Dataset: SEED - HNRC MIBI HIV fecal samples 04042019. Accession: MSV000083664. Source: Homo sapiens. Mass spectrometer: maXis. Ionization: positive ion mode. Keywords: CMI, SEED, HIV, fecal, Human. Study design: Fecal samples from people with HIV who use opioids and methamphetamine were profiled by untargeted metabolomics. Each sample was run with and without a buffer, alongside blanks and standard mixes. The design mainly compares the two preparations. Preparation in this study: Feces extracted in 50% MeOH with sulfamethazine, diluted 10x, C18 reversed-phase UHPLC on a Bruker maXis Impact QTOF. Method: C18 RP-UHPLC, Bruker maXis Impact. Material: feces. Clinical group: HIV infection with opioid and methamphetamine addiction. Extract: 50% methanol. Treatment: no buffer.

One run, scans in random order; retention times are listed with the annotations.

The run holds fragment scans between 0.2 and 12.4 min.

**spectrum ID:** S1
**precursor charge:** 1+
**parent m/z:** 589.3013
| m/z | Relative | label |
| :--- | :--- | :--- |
| 466.2311 | 100 |  |
| 465.2237 | 78 | C28H33O6+ |
| 468.2445 | 61 | C26H34N3O5+ |
| 464.2177 | 55 | C31H30NO3+ |
| 467.2381 | 34 |  |
| 344.1719 | 26 | C22H22N3O+ |
| 301.1545 | 25 | C22H21O+ |
| 343.1665 | 24 | C24H23O2+ |
| 589.2992 | 24 |  |
| 450.1994 | 16 |  |
| 390.3001 | 13 | C27H38N2+• |
| 180.0991 | 12 | C10H14NO2+ |
| 545.1777 | 10 |  |
| 470.2369 | 10 | C29H32N3O3+ |
| 492.3351 | 9 |  |
| 469.2491 | 8 |  |
| 345.1773 | 8 |  |
| 503.3437 | 7 |  |
| 451.1948 | 7 | C24H27N4O5+ |
| 527.1639 | 7 |  |
| 299.1416 | 6 |  |
| 406.2137 | 6 | C29H28NO+ |
| 168.0998 | 6 | C9H14NO2+ |
| 405.1962 | 6 | C21H29N2O6+ |
| 329.1566 | 6 | C17H21N4O3+ |
| 345.1502 | 6 | C17H21N4O4+ |
| 368.1695 | 6 | C24H22N3O+ |
| 126.0883 | 5 |  |
END
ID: Likely formula C33H40N4O6 ([M+H]+, ion C33H41N4O6+). Likely class: Tetrapyrroles and derivatives. RT 4.5 min.
Structure candidates for C33H40N4O6 [M+H]+, most likely first: 0.30 C=CC1=C(C)C(CC2=NC(=Cc3[nH]c(CC4NC(=O)C(C)=C4CC)c(C)c3CCC(=O)O)C(CCC(=O)O)=C2C)NC1=O; 0.70 not listed

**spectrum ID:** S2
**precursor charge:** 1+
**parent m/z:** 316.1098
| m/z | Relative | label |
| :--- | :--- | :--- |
| 168.0455 | 100 | C8H10NOS+ |
| 149.0688 | 59 | C8H9N2O+ |
| 136.0737 | 54 | C8H10NO+ |
| 137.0805 | 34 |  |
| 316.1101 | 10 | precursor |
| 283.1293 | 9 |  |
| 154.0846 | 8 |  |
| 268.1057 | 7 | C15H14N3O2+ (CH4S lost) |
| 108.0779 | 7 |  |
| 134.0459 | 6 |  |
| 169.0486 | 6 |  |
| 282.1213 | 4 | C16H16N3O2+ (H2S lost) |
| 150.0712 | 3 |  |
| 181.0433 | 3 |  |
| 84.0816 | 3 |  |
| 138.0854 | 3 |  |
| 109.0841 | 3 |  |
| 140.0502 | 2 | C7H10NS+ |
| 284.1361 | 2 |  |
| 129.1005 | 2 |  |
| 166.0306 | 2 | C8H8NOS+ |
| 284.0845 | 2 |  |
| 118.0628 | 2 | C8H8N+ |
| 84.0433 | 2 |  |
| 240.1122 | 2 |  |
| 180.0340 | 2 |  |
| 239.0640 | 2 |  |
| 170.0421 | 2 |  |
END
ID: [M+H]+, C16H17N3O2S, COc1ccc2[nH]c(SCc3ncc(C)c(O)c3C)nc2c1, Omeprazole 4-desmethylthioether [level 2]. RT 3.1 min.

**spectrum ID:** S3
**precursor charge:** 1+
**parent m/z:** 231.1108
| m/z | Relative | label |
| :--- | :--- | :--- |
| 158.0942 | 100 | C11H12N+ (C2H3NO2 lost) |
| 143.0708 | 50 | C10H9N+• |
| 168.0784 | 32 | C12H10N+ (CH5NO2 lost) |
| 130.0634 | 16 | C9H8N+ indolylmethyl (quinolinium) |
| 157.0856 | 14 |  |
| 154.0623 | 13 | C11H8N+ (C2H7NO2 lost) |
| 144.0774 | 11 |  |
| 146.0583 | 11 | C9H8NO+ (C4H7NO lost) |
| 156.0791 | 9 | C11H10N+ (C2H5NO2 lost) |
| 159.0969 | 7 |  |
| 167.0711 | 6 |  |
| 169.0831 | 6 |  |
| 118.0635 | 5 | C8H8N+ |
| 214.0845 | 5 | C13H12NO2+ (NH3 lost) |
| 172.0751 | 4 |  |
| 188.0687 | 4 | C11H10NO2+ (C2H5N lost) |
| 155.0671 | 3 |  |
| 196.0732 | 2 | C13H10NO+ (H2O + NH3 lost) |
| 131.0677 | 2 |  |
| 115.0536 | 2 |  |
| 175.0366 | 2 |  |
| 213.0532 | 2 |  |
| 185.1049 | 2 |  |
| 142.0628 | 2 | C10H8N+ (C3H7NO2 lost) |
| 147.0592 | 2 |  |
| 154.0170 | 2 |  |
| 170.0569 | 2 |  |
| 129.0698 | 1 |  |
END
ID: Level 2: Tetrahydroharman-3-carboxylic acid | C13H14N2O2 | [M+H]+ | CC1NC(C(=O)O)Cc2c1[nH]c1ccccc21. (Alkaloids and derivatives > Harmala alkaloids). RT 1.7 min.

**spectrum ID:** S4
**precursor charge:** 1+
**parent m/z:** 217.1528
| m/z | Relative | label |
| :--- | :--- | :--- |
| 72.0793 | 100 | C4H10N+ |
| 116.0688 | 43 | C5H10NO2+ |
| 70.0639 | 33 | C4H8N+ |
| 84.0792 | 16 | C5H10N+ |
| 110.0688 | 7 |  |
| 170.1119 | 6 |  |
| 95.0578 | 6 |  |
| 152.9830 | 6 |  |
| 126.0903 | 5 | C7H12NO+ (C3H9NO2 lost) |
| 130.0632 | 5 |  |
| 160.0736 | 5 |  |
| 81.0337 | 5 |  |
| 130.0833 | 5 |  |
| 127.0072 | 4 |  |
| 125.0047 | 4 |  |
| 183.0924 | 4 |  |
| 96.9933 | 4 |  |
| 84.0427 | 4 |  |
END
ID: Likely formula C10H20N2O3 ([M+H]+, ion C10H21N2O3+). Likely class: Carboxylic acids and derivatives. RT 0.4 min.
Structure candidates for C10H20N2O3 [M+H]+, most likely first: 0.16 Valylvaline, CC(C)C(N)C(=O)NC(C(=O)O)C(C)C; 0.84 not listed

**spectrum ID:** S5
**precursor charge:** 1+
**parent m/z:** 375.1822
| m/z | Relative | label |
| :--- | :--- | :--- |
| 201.0443 | 100 | C13H10Cl+ |
| 166.0756 | 38 | C13H10+• |
| 203.0414 | 30 |  |
| 165.0681 | 14 | C13H9+ |
| 202.0479 | 12 |  |
| 167.0784 | 6 |  |
| 193.0742 | 4 | C13H9N2+ |
| 204.0456 | 3 |  |
END
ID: Level 2: Hydroxyzine | C21H27ClN2O2 | [M+H]+ | OCCOCCN1CCN(C(c2ccccc2)c2ccc(Cl)cc2)CC1 Regioisomers cannot be ruled out by MS2. Class: Benzenoids > Benzene and substituted derivatives. RT 4.5 min.

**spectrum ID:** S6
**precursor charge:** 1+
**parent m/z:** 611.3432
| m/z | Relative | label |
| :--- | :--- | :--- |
| 468.2487 | 100 | C31H34NO3+ |
| 593.3324 | 66 |  |
| 344.1711 | 45 | C22H22N3O+ |
| 469.2516 | 32 |  |
| 594.3353 | 26 |  |
| 343.1640 | 20 | C24H23O2+ |
| 301.1526 | 14 | C17H21N2O3+ |
| 345.1748 | 11 |  |
| 611.3416 | 7 | precursor |
| 470.2536 | 7 |  |
| 329.1471 | 5 | C18H21N2O4+ |
| 595.3396 | 5 |  |
| 180.0993 | 5 | C10H14NO2+ |
| 486.2583 | 5 | C31H36NO4+ |
| 194.0792 | 4 | C10H12NO3+ |
| 466.2337 | 4 |  |
| 289.1539 | 4 |  |
| 467.2395 | 3 |  |
| 302.1564 | 3 |  |
| 450.2376 | 2 |  |
| 331.1600 | 2 |  |
| 303.1655 | 2 |  |
| 361.1756 | 2 |  |
| 231.1108 | 1 |  |
| 468.1810 | 1 |  |
| 285.1608 | 1 |  |
| 126.0892 | 1 |  |
| 346.1761 | 1 |  |
END
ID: Likely formula C33H46N4O7 ([M+H]+, ion C33H47N4O7+). Likely class: Tetrapyrroles and derivatives. RT 3.9 min.
Structure candidates for C33H46N4O7 [M+H]+, most likely first: 0.06 CCC1C(C=C2NC(Cc3[nH]c(CC4NC(=O)C(C(C)O)=C4C)c(C)c3CCC(=O)O)=C(CCC(=O)O)C2C)NC(=O)C1C; 0.06 CC=C1C(O)NC(Cc2[nH]c(C=c3[nH]c(=C(O)C4NC(=O)C(C)C4CC)c(C)c3CCC(=O)O)c(CCC(=O)O)c2C)C1C; 0.88 not listed

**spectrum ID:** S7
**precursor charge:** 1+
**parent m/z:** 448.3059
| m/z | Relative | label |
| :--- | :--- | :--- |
| 309.2554 | 100 | C23H33+ |
| 355.2619 | 62 |  |
| 145.0996 | 57 | C11H13+ |
| 310.2599 | 30 |  |
| 337.2500 | 26 | C24H33O+ |
| 149.1296 | 20 |  |
| 213.1609 | 19 | C16H21+ |
| 199.1438 | 18 |  |
| 215.1776 | 18 | C16H23+ |
| 241.1910 | 17 | C18H25+ |
| 187.1463 | 16 | C14H19+ |
| 227.1404 | 15 | C16H19O+ |
| 133.1017 | 15 |  |
| 227.1781 | 15 | C17H23+ |
| 147.1149 | 14 | C11H15+ |
| 429.3007 | 13 |  |
| 319.2368 | 13 | C24H31+ |
| 356.2613 | 13 |  |
| 211.1410 | 12 |  |
| 373.2681 | 12 | C24H37O3+ (C2H5NO2 lost) |
| 93.0680 | 12 | C7H9+ |
| 185.1294 | 10 | C14H17+ |
| 131.0834 | 10 | C10H11+ |
| 430.2989 | 10 |  |
| 159.1180 | 10 |  |
| 229.1564 | 9 | C16H21O+ |
| 338.2524 | 9 |  |
| 175.1080 | 9 |  |
END
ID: Composition C26H42NO5+; not identified further. RT 5.0 min.

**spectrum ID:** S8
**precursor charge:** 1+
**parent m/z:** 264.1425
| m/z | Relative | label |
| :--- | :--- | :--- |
| 200.1262 | 100 | C10H18NO3+ (CH2O2 + H2O lost) |
| 182.1156 | 24 | C10H16NO2+ (CH6O4 lost) |
| 131.0553 | 24 |  |
| 228.1208 | 19 | C11H18NO4+ (2 H2O lost) |
| 201.1295 | 12 |  |
| 87.0301 | 12 |  |
| 128.1043 | 9 |  |
| 144.0597 | 8 |  |
| 130.0383 | 8 |  |
| 86.0945 | 7 | C5H12N+ |
| 126.0533 | 6 | C6H8NO2+ |
| 246.1321 | 6 | C11H20NO5+ (H2O lost) |
| 140.1050 | 5 | C8H14NO+ |
| 98.0936 | 5 |  |
| 114.0526 | 4 | C5H8NO2+ |
| 218.1377 | 4 |  |
| 210.1115 | 3 |  |
| 129.1069 | 3 |  |
| 99.0424 | 3 |  |
| 96.0426 | 2 |  |
| 132.0590 | 2 |  |
| 136.0380 | 2 |  |
| 85.0265 | 2 |  |
| 88.0367 | 2 |  |
| 127.0337 | 2 |  |
| 84.0433 | 2 |  |
| 84.0787 | 2 |  |
| 158.0806 | 2 |  |
END
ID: Likely formula C11H21NO6 ([M+H]+, ion C11H22NO6+). Likely class: Carboxylic acids and derivatives. RT 0.4 min.
Structure candidates for C11H21NO6 [M+H]+, most likely first: 0.19 CC(C)CC(NCC(=O)C(O)C(O)CO)C(=O)O; 0.16 CC(C)CC(NCC1(O)OCC(O)C1O)C(=O)O (in silico); 0.65 not listed

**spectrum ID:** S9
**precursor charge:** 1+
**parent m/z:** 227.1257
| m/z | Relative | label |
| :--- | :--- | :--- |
| 121.0992 | 100 | C9H13+ |
| 163.1096 | 46 | C11H15O+ (CH2O2 + H2O lost) |
| 145.0985 | 22 | C11H13+ (CH6O4 lost) |
| 119.0837 | 17 | C9H11+ |
| 135.1141 | 16 |  |
| 93.0687 | 15 | C7H9+ |
| 107.0842 | 14 | C8H11+ |
| 149.0939 | 12 | C10H13O+ (C2H6O3 lost) |
| 131.0834 | 10 | C10H11+ (C2H8O4 lost) |
| 79.0524 | 8 | C6H7+ |
| 117.0672 | 8 |  |
| 91.0532 | 5 | C7H7+ |
| 213.0484 | 5 |  |
| 164.1094 | 4 |  |
| 105.0658 | 4 |  |
| 122.1012 | 4 |  |
| 167.1068 | 3 |  |
| 120.0839 | 3 |  |
| 129.0719 | 3 |  |
| 147.0785 | 3 |  |
END
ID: Likely formula C12H18O4 ([M+H]+, ion C12H19O4+). RT 2.9 min.
Structure candidates for C12H18O4 [M+H]+, most likely first: 0.16 12-hydroxyjasmonic acid, O=C(O)CC1CCC(=O)C1CC=CCCO; 0.10 5-[4-(5-oxooxolan-2-yl)butyl]oxolan-2-one, O=C1CCC(CCCCC2CCC(=O)O2)O1; 0.03 3-(2-oxo-1-oxaspiro[4.5]decan-4-yl)propanoic acid, O=C(O)CCC1CC(=O)OC12CCCCC2; 0.71 not listed

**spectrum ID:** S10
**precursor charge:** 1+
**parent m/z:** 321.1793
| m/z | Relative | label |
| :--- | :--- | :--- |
| 150.0890 | 100 | C9H12NO+ |
| 108.0786 | 83 | C7H10N+ |
| 168.0997 | 80 | C9H14NO2+ |
| 136.0735 | 75 | C8H10NO+ |
| 178.0835 | 40 | C10H12NO2+ |
| 126.0893 | 28 | C7H12NO+ |
| 196.0941 | 20 | C10H14NO3+ |
| 83.0840 | 20 | C6H11+ |
| 233.1628 | 10 | C14H21N2O+ (C3H4O3 lost) |
| 275.1736 | 8 | C16H23N2O2+ (CH2O2 lost) |
| 122.0946 | 6 | C8H12N+ |
| 169.1040 | 6 |  |
| 109.0843 | 6 |  |
| 151.0920 | 5 |  |
| 261.1585 | 5 |  |
| 134.0956 | 5 | C9H12N+ |
| 137.0784 | 5 |  |
| 179.0874 | 4 |  |
| 303.1675 | 2 |  |
| 127.0915 | 2 |  |
| 285.1584 | 2 |  |
| 132.0790 | 2 |  |
| 220.1276 | 2 |  |
| 105.0684 | 2 |  |
| 81.0689 | 1 |  |
| 276.1754 | 1 |  |
| 83.0484 | 1 |  |
| 160.0742 | 1 |  |
END
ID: Composition C17H25N2O4+; not identified further. RT 3.9 min.

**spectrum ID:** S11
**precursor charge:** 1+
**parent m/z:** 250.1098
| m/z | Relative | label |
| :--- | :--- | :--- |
| 182.0471 | 100 | C6H8N5S+ (C5H8 lost) |
| 134.0444 | 40 | C5H4N5+ |
| 165.0218 | 19 | C6H5N4S+ (C5H11N lost) |
| 250.1127 | 8 |  |
| 184.0432 | 8 |  |
| 194.0487 | 5 |  |
| 107.0332 | 4 | C4H3N4+ |
| 167.0226 | 4 |  |
| 183.0488 | 4 |  |
| 140.0242 | 4 |  |
| 109.0481 | 3 |  |
| 206.1876 | 3 |  |
| 152.0556 | 3 |  |
| 149.9967 | 2 |  |
END
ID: Likely formula C11H15N5S ([M+H]+, ion C11H16N5S+). Likely class: Imidazopyrimidines. RT 4.4 min.
Structure candidates for C11H15N5S [M+H]+, most likely first: 0.34 N-(3-methylbut-2-enyl)-2-methylsulfanyl-7H-purin-6-amine, CSc1nc(NCC=C(C)C)c2[nH]cnc2n1; 0.66 not listed

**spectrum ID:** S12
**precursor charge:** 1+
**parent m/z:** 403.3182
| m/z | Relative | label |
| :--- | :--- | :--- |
| 385.3087 | 100 |  |
| 159.1156 | 43 | C12H15+ |
| 213.1613 | 37 | C16H21+ |
| 145.0991 | 35 | C11H13+ |
| 253.1950 | 29 |  |
| 386.3126 | 26 |  |
| 239.1771 | 25 |  |
| 255.2095 | 24 |  |
| 215.1775 | 23 | C16H23+ |
| 227.1767 | 22 | C17H23+ |
| 173.1294 | 22 | C13H17+ |
| 367.2958 | 21 | C26H39O+ (2 H2O lost) |
| 133.0986 | 21 | C10H13+ |
| 171.1139 | 20 | C13H15+ |
| 199.1447 | 20 | C15H19+ |
| 281.2226 | 18 |  |
| 161.1313 | 17 | C12H17+ |
| 147.1153 | 17 | C11H15+ |
| 254.1997 | 16 | C19H26+• |
| 349.2854 | 15 | C26H37+ (3 H2O lost) |
| 201.1621 | 14 | C15H21+ |
| 185.1313 | 14 | C14H17+ |
| 135.1145 | 13 | C10H15+ |
| 241.1919 | 13 | C18H25+ |
| 109.0994 | 13 | C8H13+ |
| 187.1461 | 13 | C14H19+ |
| 189.1598 | 13 |  |
| 183.1135 | 12 | C14H15+ |
END
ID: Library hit: CC(CCC(O)CCO)C1CCC2C3C(O)CC4CC(O)CCC4(C)C3CC(O)C12C; C26H46O5; [M+H-2H2O]+. Class: Lipids and lipid-like molecules > Steroids and steroid derivatives. RT 5.1 min.

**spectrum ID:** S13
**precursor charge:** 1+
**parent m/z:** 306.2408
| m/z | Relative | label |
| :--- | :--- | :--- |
| 306.2407 | 100 | precursor |
| 80.0478 | 17 | C5H6N+ |
| 180.0995 | 7 | C10H14NO2+ |
| 97.0989 | 4 |  |
| 97.0635 | 3 | C6H9O+ |
END
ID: Composition C19H32NO2+; not identified further. RT 4.6 min.

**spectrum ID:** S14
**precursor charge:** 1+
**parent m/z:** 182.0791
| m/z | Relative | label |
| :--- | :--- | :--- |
| 91.0526 | 100 | C7H7+ benzyl/tropylium |
| 136.0736 | 55 | C8H10NO+ tyrosine immonium |
| 119.0471 | 52 | C8H7O+ (CH5NO2 lost) |
| 123.0421 | 40 | C7H7O2+ (C2H5NO lost) |
| 95.0474 | 34 | C6H7O+ (C3H5NO2 lost) |
| 107.0473 | 15 | C7H7O+ hydroxybenzyl |
| 147.0423 | 7 | C9H7O2+ (H2O + NH3 lost) |
| 92.0554 | 5 |  |
| 118.0629 | 5 | C8H8N+ (CH2O2 + H2O lost) |
| 137.0770 | 4 |  |
| 120.0509 | 4 |  |
| 77.0369 | 4 |  |
| 109.0631 | 4 |  |
| 124.0454 | 3 |  |
| 105.0428 | 2 |  |
| 103.0529 | 2 |  |
| 138.1125 | 2 |  |
| 165.0532 | 2 |  |
| 123.0898 | 2 |  |
| 96.0502 | 2 |  |
| 65.0378 | 2 |  |
| 121.0636 | 1 |  |
| 108.0474 | 1 |  |
| 117.0551 | 1 |  |
| 108.0787 | 1 |  |
END
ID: [M+H]+ of C9H11NO3: Tyrosine, NC(Cc1ccc(O)cc1)C(=O)O. RT 0.3 min.
Structure candidates for C9H11NO3 [M+H]+, most likely first: 0.90 Tyrosine, NC(Cc1ccc(O)cc1)C(=O)O; 0.10 not listed

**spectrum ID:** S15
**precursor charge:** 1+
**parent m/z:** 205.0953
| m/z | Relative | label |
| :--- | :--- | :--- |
| 118.0631 | 100 | C8H8N+ (C3H5NO2 lost) |
| 146.0579 | 95 | C9H8NO+ (C2H5NO lost) |
| 144.0785 | 46 | C10H10N+ (CH3NO2 lost) |
| 143.0704 | 40 | C10H9N+• |
| 132.0787 | 27 | C9H10N+ (C2H3NO2 lost) |
| 142.0631 | 21 | C10H8N+ (CH5NO2 lost) |
| 170.0582 | 19 | C11H8NO+ (H2O + NH3 lost) |
| 130.0634 | 18 | C9H8N+ indolylmethyl (quinolinium) |
| 115.0521 | 16 | C9H7+ (C2H6N2O2 lost) |
| 188.0693 | 16 | C11H10NO2+ (NH3 lost) |
| 117.0580 | 11 |  |
| 159.0900 | 11 | C10H11N2+ tryptophan immonium |
| 91.0527 | 7 | C7H7+ |
| 147.0610 | 6 |  |
| 119.0658 | 6 |  |
| 145.0819 | 4 |  |
| 133.0811 | 3 |  |
| 131.0670 | 3 |  |
| 160.0730 | 2 |  |
| 155.0589 | 2 |  |
| 171.0593 | 2 |  |
| 116.0563 | 2 |  |
| 144.0420 | 2 |  |
| 127.0527 | 2 | C10H7+ (CH6N2O2 lost) |
| 189.0690 | 1 |  |
| 160.0930 | 1 |  |
END
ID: C11H12N2O2, seen as [M+H]+. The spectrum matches Tryptophan, NC(Cc1c[nH]c2ccccc12)C(=O)O (MSI level 2). RT 0.8 min.

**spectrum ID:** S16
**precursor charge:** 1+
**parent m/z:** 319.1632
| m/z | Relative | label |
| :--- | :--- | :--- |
| 148.0734 | 100 | C9H10NO+ |
| 166.0838 | 61 | C9H12NO2+ |
| 194.0790 | 57 | C10H12NO3+ |
| 176.0687 | 26 | C10H10NO2+ |
| 134.0575 | 18 | C8H8NO+ |
| 149.0788 | 10 |  |
| 167.0892 | 6 |  |
| 135.0649 | 6 |  |
| 194.1147 | 5 | C11H16NO2+ |
| 124.0739 | 5 | C7H10NO+ |
| 136.0731 | 5 | C8H10NO+ |
| 123.0427 | 4 | C7H7O2+ |
| 195.0840 | 4 |  |
| 120.0791 | 4 | C8H10N+ |
| 132.0761 | 3 |  |
| 107.0715 | 3 |  |
| 273.1553 | 3 |  |
| 138.0884 | 3 |  |
| 178.0882 | 3 |  |
| 106.0624 | 3 |  |
| 126.0904 | 3 |  |
| 259.1382 | 3 |  |
| 231.1450 | 2 |  |
| 177.0709 | 2 |  |
| 168.0946 | 2 |  |
| 301.1531 | 2 |  |
| 141.0647 | 2 |  |
| 196.0894 | 2 |  |
END
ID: Likely formula C17H22N2O4 ([M+H]+, ion C17H23N2O4+). RT 3.9 min.

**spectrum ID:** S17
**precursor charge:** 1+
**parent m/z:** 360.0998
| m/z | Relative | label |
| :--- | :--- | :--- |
| 149.0689 | 100 | C8H9N2O+ |
| 212.0359 | 83 | C9H10NO3S+ |
| 327.1192 | 23 | C17H17N3O4+• |
| 360.0992 | 23 | precursor |
| 150.0528 | 22 | C8H8NO2+ |
| 180.0330 | 18 | C8H8N2OS+• |
| 134.0451 | 14 | C7H6N2O+• |
| 180.0107 | 12 |  |
| 181.0710 | 9 |  |
| 122.0578 | 9 | C7H8NO+ |
| 135.0655 | 8 |  |
| 180.0623 | 8 | C9H10NO3+ |
| 213.0383 | 7 |  |
| 163.0606 | 5 |  |
| 107.0708 | 4 |  |
| 198.0207 | 4 |  |
| 165.0097 | 4 | C7H5N2OS+ |
| 312.0979 | 4 |  |
| 328.1211 | 4 |  |
| 181.0390 | 4 |  |
| 253.1201 | 4 |  |
| 139.0606 | 4 |  |
| 326.1101 | 4 | C17H16N3O4+ (H2S lost) |
| 285.1075 | 3 |  |
| 136.0728 | 3 |  |
| 168.0641 | 2 |  |
| 152.0132 | 2 |  |
| 214.0356 | 2 |  |
END
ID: [M+H]+ of C17H17N3O4S. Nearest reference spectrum Omeprazole sulfide 5-carboxylic acid, [nH]1c(SCc2ncc(C(=O)O)c(OC)c2C)nc2cc(OC)ccc12; the fit is partial, so an isomer is as likely. RT 3.1 min.

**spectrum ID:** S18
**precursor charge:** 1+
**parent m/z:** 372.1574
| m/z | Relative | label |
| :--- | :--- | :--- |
| 176.0796 | 100 | C9H10N3O+ |
| 148.0482 | 52 | C7H6N3O+ |
| 372.1565 | 22 | precursor |
| 148.0846 | 15 | C8H10N3+ |
| 177.0826 | 10 |  |
| 133.0741 | 5 | C8H9N2+ |
| 149.0524 | 4 |  |
| 188.0707 | 2 |  |
| 237.1133 | 1 | C13H18ClN2+ |
| 78.0310 | 1 |  |
END
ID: C19H22ClN5O, seen as [M+H]+. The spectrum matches Trazodone, O=c1n(CCCN2CCN(c3cccc(Cl)c3)CC2)nc2ccccn12 (MSI level 2). RT 3.7 min.

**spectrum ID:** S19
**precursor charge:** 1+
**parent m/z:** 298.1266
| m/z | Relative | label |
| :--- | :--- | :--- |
| 234.1102 | 100 | C13H16NO3+ (CH2O2 + H2O lost) |
| 262.1051 | 39 | C14H16NO4+ (2 H2O lost) |
| 120.0789 | 32 | C8H10N+ |
| 132.0785 | 31 | C9H10N+ |
| 131.0557 | 26 |  |
| 216.1004 | 24 | C13H14NO2+ (CH6O4 lost) |
| 156.0790 | 24 | C11H10N+ |
| 156.0095 | 20 |  |
| 130.0623 | 20 |  |
| 144.0773 | 19 |  |
| 198.0887 | 16 | C13H12NO+ |
| 162.0894 | 15 | C10H12NO+ |
| 145.0937 | 15 |  |
| 125.0021 | 15 |  |
| 105.0688 | 14 | C8H9+ |
| 160.0522 | 14 |  |
| 235.1145 | 13 |  |
| 91.0528 | 12 | C7H7+ |
| 108.0426 | 12 | C6H6NO+ |
| 280.1152 | 12 | C14H18NO5+ (H2O lost) |
| 174.0905 | 11 |  |
| 103.0522 | 10 | C8H7+ |
| 87.0299 | 9 |  |
| 134.0948 | 7 | C9H12N+ |
| 186.0903 | 6 | C12H12NO+ |
| 112.0368 | 6 |  |
| 92.0494 | 5 | C6H6N+ |
| 128.0794 | 5 |  |
END
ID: Likely formula C14H19NO6 ([M+H]+, ion C14H20NO6+). Likely class: Carboxylic acids and derivatives. RT 0.5 min.
Structure candidates for C14H19NO6 [M+H]+, most likely first: 0.28 O=C(O)C(Cc1ccccc1)NCC1(O)OCC(O)C1O; 0.05 O=CC(NC(Cc1ccccc1)C(=O)O)C(O)C(O)CO (in silico); 0.03 O=C(O)C(Cc1ccccc1)N=CC(O)C(O)C(O)CO (in silico); 0.64 not listed

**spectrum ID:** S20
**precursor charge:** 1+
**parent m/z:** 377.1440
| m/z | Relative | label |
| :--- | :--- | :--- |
| 243.0855 | 100 | C12H11N4O2+ |
| 377.1434 | 38 |  |
| 172.0846 | 22 | C10H10N3+ |
| 244.0888 | 18 |  |
| 198.0642 | 9 | C11H8N3O+ |
| 216.0749 | 8 |  |
| 359.1287 | 5 |  |
| 199.0675 | 3 |  |
| 200.0790 | 3 | C11H10N3O+ |
| 201.0818 | 2 |  |
| 190.0953 | 2 |  |
| 99.0417 | 2 |  |
| 173.0875 | 2 |  |
| 159.0882 | 2 |  |
| 257.1062 | 2 |  |
| 217.0768 | 1 |  |
| 120.0780 | 1 |  |
| 214.0932 | 1 |  |
| 245.0914 | 1 |  |
| 297.0920 | 1 |  |
| 316.1322 | 1 |  |
| 84.0788 | 1 |  |
END
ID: Neutral formula C17H20N4O6 ([M+H]+); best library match Riboflavin, SMILES Cc1cc2nc3c(=O)[nH]c(=O)nc-3n(CC(O)C(O)C(O)CO)c2cc1C. A positional isomer or stereoisomer could give the same spectrum. RT 2.8 min.
